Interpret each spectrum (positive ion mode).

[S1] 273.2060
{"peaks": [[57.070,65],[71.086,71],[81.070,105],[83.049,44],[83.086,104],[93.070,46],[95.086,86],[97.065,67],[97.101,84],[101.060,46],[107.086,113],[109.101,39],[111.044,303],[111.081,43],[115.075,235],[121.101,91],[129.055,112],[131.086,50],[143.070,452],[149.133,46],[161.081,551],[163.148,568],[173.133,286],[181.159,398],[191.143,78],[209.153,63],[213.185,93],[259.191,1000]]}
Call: Composition C15H29O4+; not identified further. Class: Fatty Acyls. It comes off at 22.7 min.
Annotated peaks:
m/z 57.070 C4H9+
m/z 71.086 C5H11+
m/z 81.070 C6H9+
m/z 83.049 C5H7O+
m/z 83.086 C6H11+
m/z 93.070 C7H9+
m/z 95.086 C7H11+
m/z 97.065 C6H9O+
m/z 97.101 C7H13+
m/z 101.060 C5H9O2+
m/z 107.086 C8H11+
m/z 111.044 C6H7O2+
m/z 111.081 C7H11O+
m/z 115.075 C6H11O2+
m/z 121.101 C9H13+
m/z 129.055 C6H9O3+
m/z 131.086 C10H11+
m/z 143.070 C7H11O3+
m/z 149.133 C11H17+
m/z 161.081 C7H13O4+
m/z 163.148 C12H19+
m/z 173.133 C13H17+
m/z 181.159 C12H21O+ loss of C3H8O3
m/z 191.143 C13H19O+ loss of C2H10O3
m/z 209.153 C13H21O2+ loss of C2H8O2
m/z 213.185 C13H25O2+ loss of C2H4O2
m/z 259.191 C14H27O4+ loss of CH2

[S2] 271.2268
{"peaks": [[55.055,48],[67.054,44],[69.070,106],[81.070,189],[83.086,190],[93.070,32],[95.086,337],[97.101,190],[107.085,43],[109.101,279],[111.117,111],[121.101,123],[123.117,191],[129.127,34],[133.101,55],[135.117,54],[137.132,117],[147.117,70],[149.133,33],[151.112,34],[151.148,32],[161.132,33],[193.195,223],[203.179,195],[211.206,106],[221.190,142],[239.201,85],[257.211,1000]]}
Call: Composition C16H31O3+; not identified further. It comes off at 22.8 min.
Annotated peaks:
m/z 55.055 C4H7+
m/z 67.054 C5H7+
m/z 69.070 C5H9+
m/z 81.070 C6H9+
m/z 83.086 C6H11+
m/z 95.086 C7H11+
m/z 97.101 C7H13+
m/z 107.085 C8H11+
m/z 109.101 C8H13+
m/z 111.117 C8H15+
m/z 121.101 C9H13+
m/z 123.117 C9H15+
m/z 133.101 C10H13+
m/z 135.117 C10H15+
m/z 137.132 C10H17+
m/z 147.117 C11H15+
m/z 193.195 C14H25+ loss of C2H6O3
m/z 203.179 C15H23+ loss of CH8O3
m/z 211.206 C14H27O+ loss of C2H4O2
m/z 221.190 C15H25O+ loss of CH6O2
m/z 239.201 C15H27O2+ loss of CH4O
m/z 257.211 C15H29O3+ loss of CH2

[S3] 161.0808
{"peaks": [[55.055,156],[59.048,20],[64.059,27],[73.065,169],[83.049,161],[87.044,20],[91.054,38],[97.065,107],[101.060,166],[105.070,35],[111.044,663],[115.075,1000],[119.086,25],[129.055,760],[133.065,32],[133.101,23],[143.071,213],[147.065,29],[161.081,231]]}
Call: Composition C7H13O4+; not identified further. May be an in-source fragment of S1. It comes off at 22.8 min.
Annotated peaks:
m/z 55.055 C4H7+
m/z 73.065 C4H9O+ loss of C3H4O3
m/z 83.049 C5H7O+ loss of C2H6O3
m/z 97.065 C6H9O+ loss of CH2O2 + H2O
m/z 101.060 C5H9O2+ loss of C2H4O2
m/z 111.044 C6H7O2+ loss of CH6O2
m/z 115.075 C6H11O2+ loss of CH2O2
m/z 129.055 C6H9O3+ loss of CH4O
m/z 143.071 C7H11O3+ loss of H2O
m/z 161.081 precursor

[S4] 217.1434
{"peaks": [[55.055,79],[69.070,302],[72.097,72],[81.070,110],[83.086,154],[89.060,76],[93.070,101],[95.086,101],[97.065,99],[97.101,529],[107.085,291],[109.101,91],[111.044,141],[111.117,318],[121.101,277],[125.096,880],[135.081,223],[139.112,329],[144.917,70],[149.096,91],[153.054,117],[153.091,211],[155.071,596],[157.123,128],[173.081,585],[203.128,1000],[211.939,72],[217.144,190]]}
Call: Likely formula C11H20O4 ([M+H]+, ion C11H21O4+). It comes off at 22.8 min.
Annotated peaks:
m/z 55.055 C4H7+
m/z 69.070 C5H9+
m/z 81.070 C6H9+
m/z 83.086 C6H11+
m/z 89.060 C4H9O2+
m/z 93.070 C7H9+
m/z 95.086 C7H11+
m/z 97.065 C6H9O+
m/z 97.101 C7H13+
m/z 107.085 C8H11+
m/z 109.101 C8H13+
m/z 111.044 C6H7O2+
m/z 111.117 C8H15+
m/z 121.101 C9H13+ loss of C2H8O4
m/z 125.096 C8H13O+ loss of C3H8O3
m/z 135.081 C9H11O+ loss of C2H10O3
m/z 139.112 C9H15O+ loss of C2H6O3
m/z 149.096 C10H13O+ loss of CH8O3
m/z 153.091 C9H13O2+ loss of C2H8O2
m/z 155.071 C8H11O3+ loss of C3H10O
m/z 157.123 C9H17O2+ loss of C2H4O2
m/z 173.081 C8H13O4+ loss of C3H8
m/z 203.128 C10H19O4+ loss of CH2
m/z 217.144 precursor

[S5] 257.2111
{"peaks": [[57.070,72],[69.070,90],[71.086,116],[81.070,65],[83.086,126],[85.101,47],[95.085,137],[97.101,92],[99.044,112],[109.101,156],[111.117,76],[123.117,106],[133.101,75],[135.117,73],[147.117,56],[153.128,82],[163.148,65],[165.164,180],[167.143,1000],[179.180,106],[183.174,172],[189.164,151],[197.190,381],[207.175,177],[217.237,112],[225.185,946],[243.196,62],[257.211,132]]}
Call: Composition C15H29O3+; not identified further. It comes off at 22.9 min.
Annotated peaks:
m/z 57.070 C4H9+
m/z 69.070 C5H9+
m/z 71.086 C5H11+
m/z 81.070 C6H9+
m/z 83.086 C6H11+
m/z 85.101 C6H13+
m/z 95.085 C7H11+
m/z 97.101 C7H13+
m/z 99.044 C5H7O2+
m/z 109.101 C8H13+
m/z 111.117 C8H15+
m/z 123.117 C9H15+
m/z 133.101 C10H13+
m/z 135.117 C10H15+
m/z 153.128 C10H17O+
m/z 163.148 C12H19+ loss of C3H10O3
m/z 165.164 C12H21+ loss of C3H8O3
m/z 167.143 C11H19O+ loss of C4H10O2
m/z 179.180 C13H23+ loss of C2H6O3
m/z 183.174 C12H23O+ loss of C3H6O2
m/z 189.164 C14H21+ loss of CH8O3
m/z 197.190 C13H25O+ loss of C2H4O2
m/z 207.175 C14H23O+ loss of CH6O2
m/z 225.185 C14H25O2+ loss of CH4O
m/z 243.196 C14H27O3+ loss of CH2
m/z 257.211 precursor

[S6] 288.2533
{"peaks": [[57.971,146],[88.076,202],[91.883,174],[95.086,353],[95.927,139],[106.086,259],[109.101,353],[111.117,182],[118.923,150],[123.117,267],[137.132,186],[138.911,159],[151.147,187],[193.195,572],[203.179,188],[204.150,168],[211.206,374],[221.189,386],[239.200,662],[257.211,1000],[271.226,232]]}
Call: Composition C16H34NO3+; not identified further. It comes off at 22.9 min.
Annotated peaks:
m/z 95.086 C7H11+
m/z 109.101 C8H13+
m/z 111.117 C8H15+
m/z 123.117 C9H15+
m/z 137.132 C10H17+
m/z 193.195 C14H25+ loss of C2H9NO3
m/z 203.179 C15H23+ loss of CH11NO3
m/z 211.206 C14H27O+ loss of C2H7NO2
m/z 221.189 C15H25O+ loss of CH9NO2
m/z 239.200 C15H27O2+ loss of CH7NO
m/z 257.211 C15H29O3+ loss of CH5N

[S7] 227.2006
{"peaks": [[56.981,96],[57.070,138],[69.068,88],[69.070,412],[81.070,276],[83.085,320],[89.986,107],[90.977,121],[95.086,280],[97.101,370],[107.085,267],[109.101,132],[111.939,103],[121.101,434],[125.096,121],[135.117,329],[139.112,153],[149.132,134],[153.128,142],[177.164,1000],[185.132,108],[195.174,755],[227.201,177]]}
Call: Composition C14H27O2+; not identified further. Class: Fatty Acyls. It comes off at 23.0 min.
Annotated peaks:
m/z 57.070 C4H9+
m/z 69.070 C5H9+
m/z 81.070 C6H9+
m/z 83.085 C6H11+
m/z 95.086 C7H11+
m/z 97.101 C7H13+
m/z 107.085 C8H11+
m/z 109.101 C8H13+
m/z 121.101 C9H13+
m/z 125.096 C8H13O+
m/z 139.112 C9H15O+ loss of C5H12O
m/z 149.132 C11H17+ loss of C3H10O2
m/z 153.128 C10H17O+ loss of C4H10O
m/z 177.164 C13H21+ loss of CH6O2
m/z 195.174 C13H23O+ loss of CH4O
m/z 227.201 precursor

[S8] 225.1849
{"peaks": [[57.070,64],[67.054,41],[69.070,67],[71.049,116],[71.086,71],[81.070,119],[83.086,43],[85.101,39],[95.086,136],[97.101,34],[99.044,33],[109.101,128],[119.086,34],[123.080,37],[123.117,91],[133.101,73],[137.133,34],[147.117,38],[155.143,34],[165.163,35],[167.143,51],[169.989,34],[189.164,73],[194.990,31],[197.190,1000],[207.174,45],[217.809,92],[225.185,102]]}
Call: Composition C14H25O2+; not identified further. Class: Fatty Acyls. It comes off at 23.0 min.
Annotated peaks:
m/z 57.070 C4H9+
m/z 67.054 C5H7+
m/z 69.070 C5H9+
m/z 71.049 C4H7O+
m/z 71.086 C5H11+
m/z 81.070 C6H9+
m/z 83.086 C6H11+
m/z 95.086 C7H11+
m/z 109.101 C8H13+
m/z 123.117 C9H15+
m/z 167.143 C11H19O+ loss of C3H6O
m/z 189.164 C14H21+ loss of 2 H2O
m/z 197.190 C13H25O+ loss of CO
m/z 207.174 C14H23O+ loss of H2O
m/z 225.185 precursor

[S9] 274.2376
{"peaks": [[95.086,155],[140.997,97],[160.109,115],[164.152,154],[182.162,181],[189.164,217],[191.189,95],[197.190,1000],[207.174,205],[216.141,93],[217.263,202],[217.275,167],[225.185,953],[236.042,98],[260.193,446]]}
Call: Likely formula C15H28O3 ([M+NH4]+, ion C15H32NO3+). Class: Fatty Acyls. It comes off at 23.0 min.
Annotated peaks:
m/z 95.086 C7H11+
m/z 189.164 C14H21+ loss of CH11NO3
m/z 197.190 C13H25O+ loss of C2H7NO2
m/z 207.174 C14H23O+ loss of CH9NO2
m/z 225.185 C14H25O2+ loss of CH7NO

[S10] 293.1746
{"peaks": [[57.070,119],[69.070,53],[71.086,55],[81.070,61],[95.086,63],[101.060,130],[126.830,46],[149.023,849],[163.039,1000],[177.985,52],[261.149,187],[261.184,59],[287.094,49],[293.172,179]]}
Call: Likely formula C17H24O4 ([M+H]+, ion C17H25O4+). Class: Benzene and substituted derivatives. It comes off at 23.1 min.
Annotated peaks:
m/z 57.070 C4H9+
m/z 69.070 C5H9+
m/z 71.086 C5H11+
m/z 81.070 C6H9+
m/z 95.086 C7H11+
m/z 101.060 C5H9O2+
m/z 149.023 C8H5O3+
m/z 163.039 C9H7O3+
m/z 261.149 C16H21O3+ loss of CH4O
m/z 293.172 precursor
Candidates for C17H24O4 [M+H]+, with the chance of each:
CCCCCCCCOC(=O)c1ccccc1C(=O)OC, p=30%
other, p=70%

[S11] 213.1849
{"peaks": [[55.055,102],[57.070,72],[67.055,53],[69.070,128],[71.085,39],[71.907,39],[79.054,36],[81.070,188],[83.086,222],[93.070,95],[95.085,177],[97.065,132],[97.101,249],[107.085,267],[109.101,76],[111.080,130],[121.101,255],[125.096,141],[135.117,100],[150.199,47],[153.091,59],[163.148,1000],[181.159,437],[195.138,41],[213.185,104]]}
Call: Composition C13H25O2+; not identified further. It comes off at 23.1 min.
Annotated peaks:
m/z 55.055 C4H7+
m/z 57.070 C4H9+
m/z 67.055 C5H7+
m/z 69.070 C5H9+
m/z 81.070 C6H9+
m/z 83.086 C6H11+
m/z 93.070 C7H9+
m/z 95.085 C7H11+
m/z 97.065 C6H9O+
m/z 97.101 C7H13+
m/z 107.085 C8H11+
m/z 109.101 C8H13+
m/z 111.080 C7H11O+
m/z 125.096 C8H13O+ loss of C5H12O
m/z 135.117 C10H15+ loss of C3H10O2
m/z 163.148 C12H19+ loss of CH6O2
m/z 181.159 C12H21O+ loss of CH4O
m/z 213.185 precursor
Candidates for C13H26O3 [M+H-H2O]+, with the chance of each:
methyl 5-hydroxydodecanoate, CCCCCCCC(O)CCCC(=O)OC, p=7%
methyl 10-hydroxydodecanoate, CCC(O)CCCCCCCCC(=O)OC, p=5%
methyl 4-hydroxydodecanoate, CCCCCCCCC(O)CCC(=O)OC, p=3%
other, p=85%

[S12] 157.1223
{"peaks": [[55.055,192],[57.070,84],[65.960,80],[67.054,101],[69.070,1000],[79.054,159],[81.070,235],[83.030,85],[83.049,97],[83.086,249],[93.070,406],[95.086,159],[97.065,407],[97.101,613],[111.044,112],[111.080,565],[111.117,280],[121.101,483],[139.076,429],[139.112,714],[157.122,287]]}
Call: Likely formula C9H16O2 ([M+H]+, ion C9H17O2+). Class: Lactones. It comes off at 23.1 min.
Annotated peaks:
m/z 55.055 C4H7+
m/z 57.070 C4H9+
m/z 67.054 C5H7+ loss of C4H10O2
m/z 69.070 C5H9+ loss of C4H8O2
m/z 79.054 C6H7+ loss of C3H10O2
m/z 81.070 C6H9+ loss of C3H8O2
m/z 83.049 C5H7O+ loss of C4H10O
m/z 83.086 C6H11+ loss of C3H6O2
m/z 93.070 C7H9+ loss of C2H8O2
m/z 95.086 C7H11+ loss of C2H6O2
m/z 97.065 C6H9O+ loss of C3H8O
m/z 97.101 C7H13+ loss of C2H4O2
m/z 111.080 C7H11O+ loss of C2H6O
m/z 111.117 C8H15+ loss of CH2O2
m/z 121.101 C9H13+ loss of 2 H2O
m/z 139.112 C9H15O+ loss of H2O
m/z 157.122 precursor
Candidates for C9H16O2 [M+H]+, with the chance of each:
Hept-trans-2-en-1-yl acetate, CCCCC=CCOC(C)=O, p=4%
hex-2-en-1-yl propanoate, CCCC=CCOC(=O)CC, p=4%
Delta-nonalactone, CCCCC1CCCC(=O)O1, p=4%
Allyl hexanoate, C=CCOC(=O)CCCCC, p=3%
other, p=85%

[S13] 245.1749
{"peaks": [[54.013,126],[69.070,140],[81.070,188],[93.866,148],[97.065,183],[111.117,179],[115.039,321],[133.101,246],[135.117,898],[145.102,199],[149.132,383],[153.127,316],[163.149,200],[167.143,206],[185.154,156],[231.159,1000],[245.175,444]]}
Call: Likely formula C13H24O4 ([M+H]+, ion C13H25O4+). It comes off at 23.2 min.
Annotated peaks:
m/z 69.070 C5H9+
m/z 81.070 C6H9+
m/z 97.065 C6H9O+
m/z 111.117 C8H15+
m/z 115.039 C5H7O3+
m/z 133.101 C10H13+
m/z 135.117 C10H15+
m/z 145.102 C11H13+
m/z 149.132 C11H17+ loss of C2H8O4
m/z 153.127 C10H17O+ loss of C3H8O3
m/z 163.149 C12H19+ loss of CH6O4
m/z 167.143 C11H19O+ loss of C2H6O3
m/z 185.154 C11H21O2+ loss of C2H4O2
m/z 231.159 C12H23O4+ loss of CH2
m/z 245.175 precursor

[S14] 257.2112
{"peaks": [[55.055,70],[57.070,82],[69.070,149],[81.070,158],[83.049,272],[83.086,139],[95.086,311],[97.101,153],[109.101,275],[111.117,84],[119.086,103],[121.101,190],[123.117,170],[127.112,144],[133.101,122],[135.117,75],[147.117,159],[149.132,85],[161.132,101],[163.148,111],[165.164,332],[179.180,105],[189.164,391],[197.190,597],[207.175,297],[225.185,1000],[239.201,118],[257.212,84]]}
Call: Composition C15H29O3+; not identified further. Class: Fatty Acyls. It comes off at 23.2 min.
Annotated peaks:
m/z 55.055 C4H7+
m/z 57.070 C4H9+
m/z 69.070 C5H9+
m/z 81.070 C6H9+
m/z 83.049 C5H7O+
m/z 83.086 C6H11+
m/z 95.086 C7H11+
m/z 97.101 C7H13+
m/z 109.101 C8H13+
m/z 111.117 C8H15+
m/z 119.086 C9H11+
m/z 121.101 C9H13+
m/z 123.117 C9H15+
m/z 127.112 C8H15O+
m/z 133.101 C10H13+
m/z 135.117 C10H15+
m/z 161.132 C12H17+ loss of C3H12O3
m/z 163.148 C12H19+ loss of C3H10O3
m/z 165.164 C12H21+ loss of C3H8O3
m/z 179.180 C13H23+ loss of C2H6O3
m/z 189.164 C14H21+ loss of CH8O3
m/z 197.190 C13H25O+ loss of C2H4O2
m/z 207.175 C14H23O+ loss of CH6O2
m/z 225.185 C14H25O2+ loss of CH4O
m/z 239.201 C15H27O2+ loss of H2O
m/z 257.212 precursor

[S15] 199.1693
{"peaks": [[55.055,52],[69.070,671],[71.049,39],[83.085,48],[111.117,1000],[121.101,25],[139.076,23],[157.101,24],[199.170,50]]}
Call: Composition C12H23O2+; not identified further. It comes off at 23.3 min.
Annotated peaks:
m/z 55.055 C4H7+
m/z 69.070 C5H9+
m/z 83.085 C6H11+
m/z 111.117 C8H15+ loss of C4H8O2
m/z 199.170 precursor

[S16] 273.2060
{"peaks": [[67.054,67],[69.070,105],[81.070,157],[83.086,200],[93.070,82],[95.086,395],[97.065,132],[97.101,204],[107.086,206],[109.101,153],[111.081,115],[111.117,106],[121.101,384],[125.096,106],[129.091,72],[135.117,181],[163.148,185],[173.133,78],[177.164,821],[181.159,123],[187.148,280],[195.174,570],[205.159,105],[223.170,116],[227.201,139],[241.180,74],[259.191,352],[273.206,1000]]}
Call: Composition C15H29O4+; not identified further. It comes off at 23.5 min.
Annotated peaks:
m/z 67.054 C5H7+
m/z 69.070 C5H9+
m/z 81.070 C6H9+
m/z 83.086 C6H11+
m/z 93.070 C7H9+
m/z 95.086 C7H11+
m/z 97.065 C6H9O+
m/z 97.101 C7H13+
m/z 107.086 C8H11+
m/z 109.101 C8H13+
m/z 111.081 C7H11O+
m/z 111.117 C8H15+
m/z 121.101 C9H13+
m/z 125.096 C8H13O+
m/z 129.091 C7H13O2+
m/z 135.117 C10H15+
m/z 163.148 C12H19+
m/z 173.133 C13H17+
m/z 177.164 C13H21+ loss of C2H8O4
m/z 181.159 C12H21O+ loss of C3H8O3
m/z 187.148 C14H19+ loss of CH10O4
m/z 195.174 C13H23O+ loss of C2H6O3
m/z 205.159 C14H21O+ loss of CH8O3
m/z 223.170 C14H23O2+ loss of CH6O2
m/z 227.201 C14H27O2+ loss of CH2O2
m/z 241.180 C14H25O3+ loss of CH4O
m/z 259.191 C14H27O4+ loss of CH2
m/z 273.206 precursor

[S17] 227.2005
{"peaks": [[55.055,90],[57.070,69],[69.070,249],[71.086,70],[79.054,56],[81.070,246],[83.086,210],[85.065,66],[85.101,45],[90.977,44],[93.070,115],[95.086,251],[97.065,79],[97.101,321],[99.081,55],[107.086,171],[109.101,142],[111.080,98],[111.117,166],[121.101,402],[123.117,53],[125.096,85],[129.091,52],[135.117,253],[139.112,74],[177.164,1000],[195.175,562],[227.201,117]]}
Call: Composition C14H27O2+; not identified further. Class: Fatty Acyls. It comes off at 23.5 min.
Annotated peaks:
m/z 55.055 C4H7+
m/z 57.070 C4H9+
m/z 69.070 C5H9+
m/z 71.086 C5H11+
m/z 79.054 C6H7+
m/z 81.070 C6H9+
m/z 83.086 C6H11+
m/z 85.065 C5H9O+
m/z 85.101 C6H13+
m/z 93.070 C7H9+
m/z 95.086 C7H11+
m/z 97.065 C6H9O+
m/z 97.101 C7H13+
m/z 99.081 C6H11O+
m/z 107.086 C8H11+
m/z 109.101 C8H13+
m/z 111.080 C7H11O+
m/z 111.117 C8H15+
m/z 121.101 C9H13+
m/z 123.117 C9H15+
m/z 125.096 C8H13O+
m/z 129.091 C7H13O2+ loss of C7H14
m/z 139.112 C9H15O+ loss of C5H12O
m/z 177.164 C13H21+ loss of CH6O2
m/z 195.175 C13H23O+ loss of CH4O
m/z 227.201 precursor

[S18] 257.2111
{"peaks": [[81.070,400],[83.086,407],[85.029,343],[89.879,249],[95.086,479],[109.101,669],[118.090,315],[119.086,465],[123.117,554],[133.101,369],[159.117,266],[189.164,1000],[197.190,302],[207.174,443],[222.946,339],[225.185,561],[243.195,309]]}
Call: Composition C15H29O3+; not identified further. It comes off at 23.6 min.
Annotated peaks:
m/z 81.070 C6H9+
m/z 83.086 C6H11+
m/z 85.029 C4H5O2+
m/z 95.086 C7H11+
m/z 109.101 C8H13+
m/z 119.086 C9H11+
m/z 123.117 C9H15+
m/z 133.101 C10H13+
m/z 159.117 C12H15+ loss of C3H14O3
m/z 189.164 C14H21+ loss of CH8O3
m/z 197.190 C13H25O+ loss of C2H4O2
m/z 207.174 C14H23O+ loss of CH6O2
m/z 225.185 C14H25O2+ loss of CH4O
m/z 243.195 C14H27O3+ loss of CH2

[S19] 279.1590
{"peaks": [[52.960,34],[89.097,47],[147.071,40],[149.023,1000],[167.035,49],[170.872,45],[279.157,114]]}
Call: Likely formula C16H22O4 ([M+H]+, ion C16H23O4+). Class: Benzene and substituted derivatives. It comes off at 23.6 min.
Annotated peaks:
m/z 89.097 C5H13O+
m/z 149.023 C8H5O3+
m/z 167.035 C8H7O4+
m/z 279.157 precursor
Candidates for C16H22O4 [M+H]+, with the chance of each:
Diisobutyl phthalate, CC(C)COC(=O)c1ccccc1C(=O)OCC(C)C, p=26%
Dibutyl phthalate, CCCCOC(=O)c1ccccc1C(=O)OCCCC, p=7%
Octyl hydrogen phthalate, CCCCCCCCOC(=O)c1ccccc1C(=O)O, p=5%
other, p=62%

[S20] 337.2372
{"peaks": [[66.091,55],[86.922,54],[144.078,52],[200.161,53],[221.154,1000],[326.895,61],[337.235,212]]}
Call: Composition C20H33O4+; not identified further. It comes off at 23.7 min.
Annotated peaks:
m/z 221.154 C14H21O2+
m/z 337.235 precursor

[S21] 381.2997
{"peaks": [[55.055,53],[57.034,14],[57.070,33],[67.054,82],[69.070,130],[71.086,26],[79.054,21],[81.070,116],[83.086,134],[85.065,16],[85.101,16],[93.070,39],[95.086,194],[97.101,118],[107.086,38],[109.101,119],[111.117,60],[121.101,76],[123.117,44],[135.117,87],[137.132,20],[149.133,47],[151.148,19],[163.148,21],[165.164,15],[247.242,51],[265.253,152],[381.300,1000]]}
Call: Composition C23H41O4+; not identified further. Class: Glycerolipids. It comes off at 24.8 min.
Annotated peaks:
m/z 55.055 C4H7+
m/z 57.034 C3H5O+
m/z 57.070 C4H9+
m/z 67.054 C5H7+
m/z 69.070 C5H9+
m/z 71.086 C5H11+
m/z 79.054 C6H7+
m/z 81.070 C6H9+
m/z 83.086 C6H11+
m/z 85.065 C5H9O+
m/z 85.101 C6H13+
m/z 93.070 C7H9+
m/z 95.086 C7H11+
m/z 97.101 C7H13+
m/z 107.086 C8H11+
m/z 109.101 C8H13+
m/z 111.117 C8H15+
m/z 121.101 C9H13+
m/z 123.117 C9H15+
m/z 135.117 C10H15+
m/z 137.132 C10H17+
m/z 149.133 C11H17+
m/z 151.148 C11H19+
m/z 163.148 C12H19+
m/z 165.164 C12H21+
m/z 247.242 C18H31+
m/z 265.253 C18H33O+
m/z 381.300 precursor

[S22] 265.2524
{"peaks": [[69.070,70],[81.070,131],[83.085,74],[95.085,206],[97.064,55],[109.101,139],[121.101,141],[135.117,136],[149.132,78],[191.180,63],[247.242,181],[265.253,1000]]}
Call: Composition C18H33O+; not identified further. Class: Fatty Acyls. It comes off at 24.9 min.
Annotated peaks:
m/z 69.070 C5H9+
m/z 81.070 C6H9+
m/z 83.085 C6H11+
m/z 95.085 C7H11+
m/z 97.064 C6H9O+
m/z 109.101 C8H13+
m/z 121.101 C9H13+
m/z 135.117 C10H15+
m/z 149.132 C11H17+
m/z 191.180 C14H23+ loss of C4H10O
m/z 247.242 C18H31+ loss of H2O
m/z 265.253 precursor

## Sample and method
Source given for the study: environmental samples
This injection: material: algae extract 5% in marine DOM; method: laboratory 24; extract: PPL solid-phase extraction
Data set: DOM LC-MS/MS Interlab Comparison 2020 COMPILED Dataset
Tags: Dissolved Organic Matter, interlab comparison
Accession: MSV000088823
